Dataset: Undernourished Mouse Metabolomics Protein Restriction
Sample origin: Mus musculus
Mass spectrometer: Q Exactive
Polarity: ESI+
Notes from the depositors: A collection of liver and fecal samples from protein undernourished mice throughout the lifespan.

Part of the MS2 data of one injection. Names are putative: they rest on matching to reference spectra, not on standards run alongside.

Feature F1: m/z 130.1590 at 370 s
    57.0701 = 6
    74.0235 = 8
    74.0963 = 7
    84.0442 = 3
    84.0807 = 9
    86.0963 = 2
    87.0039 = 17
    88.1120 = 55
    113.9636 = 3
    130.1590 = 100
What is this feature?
The ion is C8H20N+. Estimated probability 1.00.

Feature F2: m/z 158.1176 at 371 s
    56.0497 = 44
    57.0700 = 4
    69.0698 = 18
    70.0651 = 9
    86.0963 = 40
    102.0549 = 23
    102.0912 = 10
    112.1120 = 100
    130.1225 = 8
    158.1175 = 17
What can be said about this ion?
C8H16NO2+; most likely C8H15NO2 as [M+H]+. No structure assigned. Estimated probability 0.87.
Structure candidates for C8H15NO2 [M+H]+, most likely first: 0.13 2-(ethenylamino)-4-methylpentanoic acid, C=CNC(CC(C)C)C(=O)O | 0.04 2-methyl-4-(2-methylpropyl)-1,3-oxazolidin-5-one, CC(C)CC1NC(C)OC1=O | 0.83 not listed

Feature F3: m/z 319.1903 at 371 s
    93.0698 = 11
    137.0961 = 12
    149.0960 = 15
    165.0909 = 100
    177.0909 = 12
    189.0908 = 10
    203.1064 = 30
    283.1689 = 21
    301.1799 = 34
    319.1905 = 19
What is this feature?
Main product ions: 301.1799 C19H25O3+, 203.1064 C13H15O2+, 165.0909 C10H13O2+. C19H27O4+; most likely C19H26O4 as [M+H]+. No structure assigned. Estimated probability 0.86.
Structure candidates for C19H26O4 [M+H]+, most likely first: 0.12 Cc1c(C)c2c(c(C)c1O)C=CC(C)(CCCC(C)C(=O)O)O2 (in silico) | 0.88 not listed

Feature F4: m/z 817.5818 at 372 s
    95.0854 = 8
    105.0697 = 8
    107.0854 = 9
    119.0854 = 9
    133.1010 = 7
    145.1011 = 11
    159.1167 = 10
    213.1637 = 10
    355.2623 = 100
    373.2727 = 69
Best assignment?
The ion is C48H81O10+. Estimated probability 1.00.
Structure candidates for C24H40O5 [2M+H]+, most likely first: 0.30 cholic acid, CC(CCC(=O)O)C1CCC2C3C(O)CC4CC(O)CCC4(C)C3CC(O)C12C | 0.70 not listed

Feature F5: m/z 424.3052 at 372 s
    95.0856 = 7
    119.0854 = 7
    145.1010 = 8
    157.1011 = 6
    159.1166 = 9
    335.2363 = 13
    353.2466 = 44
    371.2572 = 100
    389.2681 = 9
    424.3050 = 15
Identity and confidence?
Main product ions: 371.2572 C24H35O3+, 353.2466 C24H33O2+, 335.2363 C24H31O+. [M+NH4]+ of 3-Dehydrocholic acid (C24H38O5); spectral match. C(CC(C)C1CCC2C3C(O)CC4CC(=O)CCC4(C)C3CC(O)C12C)C(=O)O

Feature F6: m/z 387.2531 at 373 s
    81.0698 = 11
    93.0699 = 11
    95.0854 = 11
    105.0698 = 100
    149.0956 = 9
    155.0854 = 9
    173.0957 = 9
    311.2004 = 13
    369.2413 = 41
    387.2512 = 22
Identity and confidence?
The ion is C24H35O4+. Likely class: Steroids and steroid derivatives. Estimated probability 0.99.
Structure candidates, most likely first: 0.08 12alpha-hydroxy-3-oxochola-4,6-dien-24-oate, CC(CCC(=O)O)C1CCC2C3C=CC4=CC(=O)CCC4(C)C3CC(O)C12C as [M+H]+ | 0.05 7alpha,12alpha-dihydroxy-3-oxochol-4-en-24-oate, CC(CCC(=O)O)C1CCC2C3C(O)CC4=CC(=O)CCC4(C)C3CC(O)C12C as [M+H-H2O]+ | 0.87 not listed

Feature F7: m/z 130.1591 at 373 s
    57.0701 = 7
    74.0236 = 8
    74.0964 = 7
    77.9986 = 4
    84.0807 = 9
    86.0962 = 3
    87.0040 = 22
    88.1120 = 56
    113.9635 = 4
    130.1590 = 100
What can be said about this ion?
Peaks explained: 88.1120 C5H14N+, 86.0962 C5H12N+, 74.0964 C4H12N+, 57.0701 C4H9+. The ion is C8H20N+. Likely class: Organonitrogen compounds. Estimated probability 1.00.

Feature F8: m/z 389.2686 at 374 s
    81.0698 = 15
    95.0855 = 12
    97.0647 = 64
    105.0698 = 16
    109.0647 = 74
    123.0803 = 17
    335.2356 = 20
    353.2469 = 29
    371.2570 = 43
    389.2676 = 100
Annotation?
The ion is C24H37O4+. Likely class: Steroids and steroid derivatives. Possibly formed in the source. Estimated probability 1.00.

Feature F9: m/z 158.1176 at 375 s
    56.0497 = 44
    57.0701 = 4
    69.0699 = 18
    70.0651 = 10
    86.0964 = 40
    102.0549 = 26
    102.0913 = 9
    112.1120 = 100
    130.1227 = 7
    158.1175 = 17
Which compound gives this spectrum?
C8H16NO2+; most likely C8H15NO2 as [M+H]+. No structure assigned. Estimated probability 0.87.
Structure candidates for C8H15NO2 [M+H]+, most likely first: 0.13 2-(ethenylamino)-4-methylpentanoic acid, C=CNC(CC(C)C)C(=O)O | 0.04 2-methyl-4-(2-methylpropyl)-1,3-oxazolidin-5-one, CC(C)CC1NC(C)OC1=O | 0.83 not listed

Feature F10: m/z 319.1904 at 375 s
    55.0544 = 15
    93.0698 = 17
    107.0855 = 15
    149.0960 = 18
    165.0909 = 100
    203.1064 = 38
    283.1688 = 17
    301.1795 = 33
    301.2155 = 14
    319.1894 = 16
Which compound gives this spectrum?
C19H27O4+; most likely C19H26O4 as [M+H]+. No structure assigned. Estimated probability 0.84.
Structure candidates for C19H26O4 [M+H]+, most likely first: 0.12 Cc1c(C)c2c(c(C)c1O)C=CC(C)(CCCC(C)C(=O)O)O2 (in silico) | 0.88 not listed

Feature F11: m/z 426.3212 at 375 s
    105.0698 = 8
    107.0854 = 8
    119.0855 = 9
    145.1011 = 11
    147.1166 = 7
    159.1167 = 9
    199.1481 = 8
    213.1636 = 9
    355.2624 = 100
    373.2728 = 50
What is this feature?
Fragments: 373.2728 C24H37O3+, 355.2624 C24H35O2+. [M+NH4]+ of cholic acid (C24H40O5); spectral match. CC(CCC(=O)O)C1CCC2C3C(O)CC4CC(O)CCC4(C)C3CC(O)C12C

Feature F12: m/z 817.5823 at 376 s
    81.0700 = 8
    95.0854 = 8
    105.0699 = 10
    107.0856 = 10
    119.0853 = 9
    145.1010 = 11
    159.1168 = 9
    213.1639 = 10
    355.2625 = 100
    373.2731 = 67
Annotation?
Fragments: 373.2731 C24H37O3+, 355.2625 C24H35O2+, 145.1010 C11H13+. The ion is C48H81O10+. Estimated probability 1.00.
Structure candidates for C24H40O5 [2M+H]+, most likely first: 0.30 cholic acid, CC(CCC(=O)O)C1CCC2C3C(O)CC4CC(O)CCC4(C)C3CC(O)C12C | 0.70 not listed

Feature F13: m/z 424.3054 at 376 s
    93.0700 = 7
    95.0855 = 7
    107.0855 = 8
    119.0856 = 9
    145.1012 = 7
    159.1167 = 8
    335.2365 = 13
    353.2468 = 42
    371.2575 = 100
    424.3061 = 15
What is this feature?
Fragments: 371.2575 C24H35O3+, 353.2468 C24H33O2+, 335.2365 C24H31O+, 119.0856 C9H11+. 3-Dehydrocholic acid, C24H38O5, [M+NH4]+, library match (level 2). SMILES C1CC2C3C(O)CC4CC(=O)CCC4(C)C3CC(O)C2(C)C1C(C)CCC(=O)O

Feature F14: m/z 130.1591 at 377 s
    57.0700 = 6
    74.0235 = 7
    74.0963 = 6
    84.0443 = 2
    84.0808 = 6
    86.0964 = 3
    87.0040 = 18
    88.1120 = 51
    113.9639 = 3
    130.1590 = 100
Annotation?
The ion is C8H20N+. Estimated probability 1.00.

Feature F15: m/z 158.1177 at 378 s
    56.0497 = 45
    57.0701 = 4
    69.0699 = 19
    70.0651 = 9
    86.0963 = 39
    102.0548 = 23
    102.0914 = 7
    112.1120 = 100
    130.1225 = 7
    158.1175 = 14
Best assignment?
C8H16NO2+; most likely C8H15NO2 as [M+H]+. No structure assigned. Estimated probability 0.87.
Structure candidates for C8H15NO2 [M+H]+, most likely first: 0.13 2-(ethenylamino)-4-methylpentanoic acid, C=CNC(CC(C)C)C(=O)O | 0.04 2-methyl-4-(2-methylpropyl)-1,3-oxazolidin-5-one, CC(C)CC1NC(C)OC1=O | 0.83 not listed

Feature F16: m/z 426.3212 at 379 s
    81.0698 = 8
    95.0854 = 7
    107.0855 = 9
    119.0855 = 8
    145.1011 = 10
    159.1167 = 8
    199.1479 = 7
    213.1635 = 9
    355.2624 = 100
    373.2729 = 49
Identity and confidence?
[M+NH4]+ of cholic acid (C24H40O5); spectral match. CC(CCC(=O)O)C1CCC2C3C(O)CC4CC(O)CCC4(C)C3CC(O)C12C

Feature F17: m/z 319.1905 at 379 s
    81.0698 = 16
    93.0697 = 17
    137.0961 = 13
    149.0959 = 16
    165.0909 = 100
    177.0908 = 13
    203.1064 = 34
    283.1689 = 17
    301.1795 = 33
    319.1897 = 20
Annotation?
C19H27O4+; most likely C19H26O4 as [M+H]+. No structure assigned. Estimated probability 0.85.
Structure candidates for C19H26O4 [M+H]+, most likely first: 0.12 Cc1c(C)c2c(c(C)c1O)C=CC(C)(CCCC(C)C(=O)O)O2 (in silico) | 0.88 not listed

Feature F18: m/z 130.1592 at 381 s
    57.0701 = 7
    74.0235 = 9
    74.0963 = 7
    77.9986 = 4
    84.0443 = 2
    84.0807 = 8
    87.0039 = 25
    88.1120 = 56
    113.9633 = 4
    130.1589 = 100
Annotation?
Fragment formulas: 88.1120 C5H14N+, 74.0963 C4H12N+, 57.0701 C4H9+. The ion is C8H20N+. Estimated probability 1.00.

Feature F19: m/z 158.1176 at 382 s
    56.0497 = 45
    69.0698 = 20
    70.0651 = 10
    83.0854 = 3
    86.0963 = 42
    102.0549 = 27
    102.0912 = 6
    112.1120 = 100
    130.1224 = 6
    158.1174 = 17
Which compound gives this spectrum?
Fragments: 112.1120 C7H14N+, 102.0549 C4H8NO2+, 86.0963 C5H12N+, 56.0497 C3H6N+. C8H16NO2+; most likely C8H15NO2 as [M+H]+. No structure assigned. Estimated probability 0.87.
Structure candidates for C8H15NO2 [M+H]+, most likely first: 0.13 2-(ethenylamino)-4-methylpentanoic acid, C=CNC(CC(C)C)C(=O)O | 0.04 2-methyl-4-(2-methylpropyl)-1,3-oxazolidin-5-one, CC(C)CC1NC(C)OC1=O | 0.83 not listed

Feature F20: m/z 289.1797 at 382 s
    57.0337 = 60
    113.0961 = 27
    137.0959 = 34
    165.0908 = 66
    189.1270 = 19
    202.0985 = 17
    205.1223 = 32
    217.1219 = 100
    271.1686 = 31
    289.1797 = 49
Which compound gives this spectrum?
The ion is C18H25O3+. Estimated probability 0.99.

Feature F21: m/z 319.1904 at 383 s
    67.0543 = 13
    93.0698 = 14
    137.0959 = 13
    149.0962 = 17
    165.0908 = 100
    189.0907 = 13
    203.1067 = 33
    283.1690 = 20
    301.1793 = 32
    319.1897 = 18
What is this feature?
Peaks explained: 301.1793 C19H25O3+, 283.1690 C19H23O2+, 203.1067 C13H15O2+, 165.0908 C10H13O2+, 149.0962 C10H13O+, 93.0698 C7H9+. C19H27O4+; most likely C19H26O4 as [M+H]+. No structure assigned. Estimated probability 0.85.
Structure candidates for C19H26O4 [M+H]+, most likely first: 0.12 Cc1c(C)c2c(c(C)c1O)C=CC(C)(CCCC(C)C(=O)O)O2 (in silico) | 0.88 not listed

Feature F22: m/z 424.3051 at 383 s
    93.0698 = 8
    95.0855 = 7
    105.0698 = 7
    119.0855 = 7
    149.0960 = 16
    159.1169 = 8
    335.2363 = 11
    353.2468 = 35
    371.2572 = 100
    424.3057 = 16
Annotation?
Neutral formula C24H38O5 ([M+NH4]+); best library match 3-Dehydrocholic acid, SMILES CC(CCC(=O)O)C1CCC2C3C(O)CC4CC(=O)CCC4(C)C3CC(O)C12C.

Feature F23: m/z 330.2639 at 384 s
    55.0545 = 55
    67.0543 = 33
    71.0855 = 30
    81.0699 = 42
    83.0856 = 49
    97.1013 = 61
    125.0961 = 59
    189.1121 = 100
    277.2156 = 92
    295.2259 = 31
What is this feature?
The ion is C18H36NO4+. Likely class: Fatty Acyls. Estimated probability 1.00.

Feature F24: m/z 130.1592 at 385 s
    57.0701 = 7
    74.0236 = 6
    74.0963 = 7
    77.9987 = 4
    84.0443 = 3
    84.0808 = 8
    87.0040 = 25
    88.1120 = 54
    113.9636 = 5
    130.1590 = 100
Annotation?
Main product ions: 88.1120 C5H14N+, 74.0963 C4H12N+, 57.0701 C4H9+. The ion is C8H20N+. Estimated probability 1.00.

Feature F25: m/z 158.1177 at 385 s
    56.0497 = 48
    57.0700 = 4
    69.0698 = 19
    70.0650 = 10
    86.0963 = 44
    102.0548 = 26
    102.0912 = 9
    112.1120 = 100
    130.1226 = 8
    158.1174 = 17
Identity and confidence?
C8H16NO2+; most likely C8H15NO2 as [M+H]+. No structure assigned. Estimated probability 0.87.
Structure candidates for C8H15NO2 [M+H]+, most likely first: 0.13 2-(ethenylamino)-4-methylpentanoic acid, C=CNC(CC(C)C)C(=O)O | 0.04 2-methyl-4-(2-methylpropyl)-1,3-oxazolidin-5-one, CC(C)CC1NC(C)OC1=O | 0.83 not listed

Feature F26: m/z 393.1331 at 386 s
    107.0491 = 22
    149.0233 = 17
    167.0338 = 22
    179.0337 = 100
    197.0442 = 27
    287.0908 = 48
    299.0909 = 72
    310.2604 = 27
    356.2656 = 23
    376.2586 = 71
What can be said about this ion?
C23H21O6+; most likely C23H20O6 as [M+H]+. No structure assigned. Estimated probability 0.97.
Structure candidates for C23H20O6 [M+H]+, most likely first: 0.18 COc1cc(O)c(Cc2ccccc2O)c(O)c1C(=O)C=Cc1ccc(O)cc1 | 0.08 Methylphelligrin B, COc1cc(O)c2c(c1Cc1ccccc1O)OC(c1ccc(O)cc1)CC2=O | 0.04 COc1cc(O)c(Cc2ccccc2O)c2c1C(=O)CC(c1ccc(O)cc1)O2 (in silico) | 0.70 not listed

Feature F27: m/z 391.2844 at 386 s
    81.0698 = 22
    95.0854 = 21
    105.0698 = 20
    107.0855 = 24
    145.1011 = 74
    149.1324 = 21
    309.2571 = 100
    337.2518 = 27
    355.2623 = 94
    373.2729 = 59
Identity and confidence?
Fragments: 355.2623 C24H35O2+, 309.2571 C23H33+, 145.1011 C11H13+. 12-Ketolithocholic acid, C24H38O4, [M+H]+, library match (level 2). SMILES CC(CCC(=O)O)C1CCC2C3CCC4CC(O)CCC4(C)C3CC(=O)C12C

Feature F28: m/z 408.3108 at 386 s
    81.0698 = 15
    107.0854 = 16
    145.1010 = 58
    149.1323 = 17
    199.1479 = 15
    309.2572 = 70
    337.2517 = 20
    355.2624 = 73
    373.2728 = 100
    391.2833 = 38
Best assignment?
Putatively 12-Ketolithocholic acid (C24H38O4, [M+NH4]+): CC(CCC(=O)O)C1CCC2C3CCC4CC(O)CCC4(C)C3CC(=O)C12C

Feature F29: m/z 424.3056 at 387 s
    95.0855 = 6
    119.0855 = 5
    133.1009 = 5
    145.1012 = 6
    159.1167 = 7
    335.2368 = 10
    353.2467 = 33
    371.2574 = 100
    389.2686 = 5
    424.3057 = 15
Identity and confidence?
Main product ions: 371.2574 C24H35O3+, 353.2467 C24H33O2+, 335.2368 C24H31O+, 159.1167 C12H15+. 3-Dehydrocholic acid, C24H38O5, [M+NH4]+, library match (level 2). SMILES CC(CCC(=O)O)C1CCC2C3C(O)CC4CC(=O)CCC4(C)C3CC(O)C12C

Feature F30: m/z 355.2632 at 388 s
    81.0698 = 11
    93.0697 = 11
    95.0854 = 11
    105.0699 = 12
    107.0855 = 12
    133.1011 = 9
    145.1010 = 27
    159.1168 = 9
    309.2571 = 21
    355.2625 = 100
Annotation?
The ion is C24H35O2+. Likely class: Steroids and steroid derivatives. Possibly formed in the source. Estimated probability 1.00.

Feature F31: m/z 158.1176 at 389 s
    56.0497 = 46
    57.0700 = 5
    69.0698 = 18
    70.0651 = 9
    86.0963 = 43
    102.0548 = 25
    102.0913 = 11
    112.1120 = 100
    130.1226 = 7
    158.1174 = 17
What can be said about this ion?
C8H16NO2+; most likely C8H15NO2 as [M+H]+. No structure assigned. Estimated probability 0.87.
Structure candidates for C8H15NO2 [M+H]+, most likely first: 0.13 2-(ethenylamino)-4-methylpentanoic acid, C=CNC(CC(C)C)C(=O)O | 0.04 2-methyl-4-(2-methylpropyl)-1,3-oxazolidin-5-one, CC(C)CC1NC(C)OC1=O | 0.83 not listed

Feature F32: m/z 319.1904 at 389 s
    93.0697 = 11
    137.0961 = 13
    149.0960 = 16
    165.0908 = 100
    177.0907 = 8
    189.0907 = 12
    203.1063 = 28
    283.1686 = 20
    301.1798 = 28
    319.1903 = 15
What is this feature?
Fragment formulas: 301.1798 C19H25O3+, 165.0908 C10H13O2+. C19H27O4+; most likely C19H26O4 as [M+H]+. No structure assigned. Estimated probability 0.86.
Structure candidates for C19H26O4 [M+H]+, most likely first: 0.12 Cc1c(C)c2c(c(C)c1O)C=CC(C)(CCCC(C)C(=O)O)O2 (in silico) | 0.88 not listed

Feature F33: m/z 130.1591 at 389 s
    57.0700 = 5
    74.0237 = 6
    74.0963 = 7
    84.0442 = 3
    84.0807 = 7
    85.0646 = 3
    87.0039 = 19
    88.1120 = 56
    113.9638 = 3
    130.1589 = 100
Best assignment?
The ion is C8H20N+. Likely class: Organonitrogen compounds. Estimated probability 1.00.

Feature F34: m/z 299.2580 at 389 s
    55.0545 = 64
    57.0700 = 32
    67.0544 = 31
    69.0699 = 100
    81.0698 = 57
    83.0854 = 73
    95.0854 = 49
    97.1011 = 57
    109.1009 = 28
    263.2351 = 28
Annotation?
The ion is C18H35O3+. Estimated probability 1.00.

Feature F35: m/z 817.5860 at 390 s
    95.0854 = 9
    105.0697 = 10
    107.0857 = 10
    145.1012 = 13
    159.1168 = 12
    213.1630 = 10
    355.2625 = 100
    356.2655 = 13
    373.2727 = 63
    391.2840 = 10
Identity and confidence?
The ion is C48H81O10+. Estimated probability 1.00.
Structure candidates for C24H40O5 [2M+H]+, most likely first: 0.30 cholic acid, CC(CCC(=O)O)C1CCC2C3C(O)CC4CC(O)CCC4(C)C3CC(O)C12C | 0.70 not listed

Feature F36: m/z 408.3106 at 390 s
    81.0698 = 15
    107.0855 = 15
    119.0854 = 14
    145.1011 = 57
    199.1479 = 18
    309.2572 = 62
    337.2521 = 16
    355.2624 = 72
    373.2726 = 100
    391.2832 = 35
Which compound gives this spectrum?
Neutral formula C24H38O4 ([M+NH4]+); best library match 12-Ketolithocholic acid, SMILES C1C(=O)C2(C)C(C(C)CCC(=O)O)CCC2C2CCC3CC(O)CCC3(C)C12.

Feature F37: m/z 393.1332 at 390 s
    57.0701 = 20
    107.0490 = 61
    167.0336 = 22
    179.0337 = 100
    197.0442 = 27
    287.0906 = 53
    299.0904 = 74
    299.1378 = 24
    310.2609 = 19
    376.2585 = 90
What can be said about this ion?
C23H21O6+; most likely C23H20O6 as [M+H]+. No structure assigned. Estimated probability 0.98.
Structure candidates for C23H20O6 [M+H]+, most likely first: 0.18 COc1cc(O)c(Cc2ccccc2O)c(O)c1C(=O)C=Cc1ccc(O)cc1 | 0.08 Methylphelligrin B, COc1cc(O)c2c(c1Cc1ccccc1O)OC(c1ccc(O)cc1)CC2=O | 0.04 COc1cc(O)c(Cc2ccccc2O)c2c1C(=O)CC(c1ccc(O)cc1)O2 (in silico) | 0.70 not listed

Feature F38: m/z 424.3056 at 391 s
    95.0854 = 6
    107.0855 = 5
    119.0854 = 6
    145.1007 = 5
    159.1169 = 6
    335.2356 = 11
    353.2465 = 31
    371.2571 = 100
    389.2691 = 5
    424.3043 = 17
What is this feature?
Main product ions: 371.2571 C24H35O3+, 353.2465 C24H33O2+, 335.2356 C24H31O+. C24H38O5, seen as [M+NH4]+. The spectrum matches 3-Dehydrocholic acid, O=C1CCC2(C)C(C1)CC(O)C1C2CC(O)C2(C)C(C(C)CCC(=O)O)CCC12 (MSI level 2).
